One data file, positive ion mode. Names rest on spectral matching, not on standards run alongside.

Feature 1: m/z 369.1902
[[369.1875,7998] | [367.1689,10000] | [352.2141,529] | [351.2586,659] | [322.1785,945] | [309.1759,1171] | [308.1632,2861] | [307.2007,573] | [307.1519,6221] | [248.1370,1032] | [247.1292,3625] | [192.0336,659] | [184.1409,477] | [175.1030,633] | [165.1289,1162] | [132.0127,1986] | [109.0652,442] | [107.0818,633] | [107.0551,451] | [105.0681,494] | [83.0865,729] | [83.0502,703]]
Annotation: No annotation. It comes off at 3.4 min.

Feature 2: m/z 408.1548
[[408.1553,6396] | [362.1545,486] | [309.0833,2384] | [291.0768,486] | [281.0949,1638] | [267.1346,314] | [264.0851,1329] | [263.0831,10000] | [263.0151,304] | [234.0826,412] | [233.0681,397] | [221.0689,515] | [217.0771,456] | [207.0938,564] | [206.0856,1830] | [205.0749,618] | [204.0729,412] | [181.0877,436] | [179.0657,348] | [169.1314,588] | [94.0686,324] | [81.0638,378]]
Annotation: No annotation. It comes off at 3.5 min.

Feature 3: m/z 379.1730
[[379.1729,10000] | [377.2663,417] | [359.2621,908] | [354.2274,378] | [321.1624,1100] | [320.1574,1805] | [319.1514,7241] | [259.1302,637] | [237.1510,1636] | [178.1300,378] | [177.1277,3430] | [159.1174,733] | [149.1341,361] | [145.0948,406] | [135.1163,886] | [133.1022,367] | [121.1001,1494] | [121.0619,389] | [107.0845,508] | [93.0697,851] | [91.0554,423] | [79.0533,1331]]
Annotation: Assigned ions: 319.1514 C16H24NaO5+, 177.1277 C12H17O+. C18H28NaO7+; most likely C18H28O7 as [M+Na]+. No structure assigned. It comes off at 3.5 min.

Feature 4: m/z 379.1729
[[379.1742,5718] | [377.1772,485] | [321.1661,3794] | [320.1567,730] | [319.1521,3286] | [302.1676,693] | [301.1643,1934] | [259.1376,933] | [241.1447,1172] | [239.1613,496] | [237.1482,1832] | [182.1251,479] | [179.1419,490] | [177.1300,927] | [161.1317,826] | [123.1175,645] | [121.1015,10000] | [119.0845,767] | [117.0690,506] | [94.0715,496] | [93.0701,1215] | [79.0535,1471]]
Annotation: Main product ions: 321.1661 C16H26NaO5+, 301.1643 C15H25O6+, 121.1015 C9H13+. C18H28NaO7+; most likely C18H28O7 as [M+Na]+. No structure assigned. It comes off at 3.6 min.

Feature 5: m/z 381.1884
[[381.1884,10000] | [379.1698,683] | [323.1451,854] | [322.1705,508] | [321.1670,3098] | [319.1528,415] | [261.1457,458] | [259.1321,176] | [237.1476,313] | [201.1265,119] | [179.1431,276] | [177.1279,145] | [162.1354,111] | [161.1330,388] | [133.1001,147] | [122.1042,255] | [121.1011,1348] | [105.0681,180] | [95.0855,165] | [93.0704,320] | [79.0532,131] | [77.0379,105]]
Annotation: Fragments: 323.1451 C15H24NaO6+, 321.1670 C16H26NaO5+, 261.1457 C14H22NaO3+, 161.1330 C12H17+, 121.1011 C9H13+, 93.0704 C7H9+. C18H30NaO7+; most likely C18H30O7 as [M+Na]+. No structure assigned. It comes off at 3.6 min.
Candidates for C18H30O7 [M+Na]+, with the chance of each: 2-[6-(2,4-diacetyloxybutyl)-3-methyloxan-2-yl]ethyl acetate, CC(=O)OCCC(CC1CCC(C)C(CCOC(C)=O)O1)OC(C)=O 0.16; other 0.84

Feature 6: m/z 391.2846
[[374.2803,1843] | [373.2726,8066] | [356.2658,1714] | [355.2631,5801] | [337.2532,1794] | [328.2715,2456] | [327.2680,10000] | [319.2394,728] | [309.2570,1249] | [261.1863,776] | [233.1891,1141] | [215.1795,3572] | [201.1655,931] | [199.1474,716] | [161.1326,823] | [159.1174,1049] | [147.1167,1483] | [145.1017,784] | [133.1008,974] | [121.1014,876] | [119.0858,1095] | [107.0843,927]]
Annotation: Assigned ions: 373.2726 C24H37O3+, 355.2631 C24H35O2+, 327.2680 C23H35O+, 215.1795 C16H23+. C24H38O4, [M+H]+: 12-Ketolithocholic acid or an isomer (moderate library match). CC(CCC(=O)O)C1CCC2C3CCC4CC(O)CCC4(C)C3CC(=O)C12C. It comes off at 3.7 min.

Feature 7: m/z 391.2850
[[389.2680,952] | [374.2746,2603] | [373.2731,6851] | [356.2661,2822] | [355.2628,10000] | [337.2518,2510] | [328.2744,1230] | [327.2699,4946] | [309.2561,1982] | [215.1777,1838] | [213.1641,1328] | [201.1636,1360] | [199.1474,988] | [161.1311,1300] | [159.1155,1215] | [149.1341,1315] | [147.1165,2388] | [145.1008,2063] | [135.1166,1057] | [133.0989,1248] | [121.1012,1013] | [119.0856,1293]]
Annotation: C24H39O4+; most likely C24H38O4 as [M+H]+. No structure assigned. It comes off at 3.8 min.
Candidates for C24H38O4 [M+H]+, with the chance of each: 12-Ketolithocholic acid, CC(CCC(=O)O)C1CCC2C3CCC4CC(O)CCC4(C)C3CC(=O)C12C 0.20; 3beta-Hydroxy-11-oxo-5beta-cholan-24-oic Acid, CC(CCC(=O)O)C1CCC2C3CCC4CC(O)CCC4(C)C3C(=O)CC12C 0.06; 3a,7k-chenodeoxy-cholic-acid, CC(CCC(=O)O)C1CCC2C3C(=O)CC4CC(O)CCC4(C)C3CCC12C 0.06; 7beta-Hydroxy-12-oxo-5beta-cholan-24-oic Acid, CC(CCC(=O)O)C1CCC2C3C(O)CC4CCCCC4(C)C3CC(=O)C12C 0.03; other 0.65

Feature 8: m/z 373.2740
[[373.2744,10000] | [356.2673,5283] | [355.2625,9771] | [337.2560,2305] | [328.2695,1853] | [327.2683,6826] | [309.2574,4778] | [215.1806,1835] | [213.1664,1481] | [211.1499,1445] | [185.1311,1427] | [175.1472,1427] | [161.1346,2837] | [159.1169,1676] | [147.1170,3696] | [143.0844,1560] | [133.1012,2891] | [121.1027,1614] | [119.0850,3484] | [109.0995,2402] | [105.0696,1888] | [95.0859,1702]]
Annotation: Assigned ions: 355.2625 C24H35O2+, 327.2683 C23H35O+. Composition C24H37O3+; not identified further. It comes off at 3.8 min.
Candidates for C24H38O4 [M+H-H2O]+, with the chance of each: 3a,7k-chenodeoxy-cholic-acid, CC(CCC(=O)O)C1CCC2C3C(=O)CC4CC(O)CCC4(C)C3CCC12C 0.10; other 0.90

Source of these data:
Species: Homo sapiens
Mass spectrometer: maXis
Run details: material: feces (swab extract); method: RP C18 LC-MS/MS positive, maXis qTOF; extract: 90% ethanol
Data set: AMG 500 antibiotics 09222016
Accession: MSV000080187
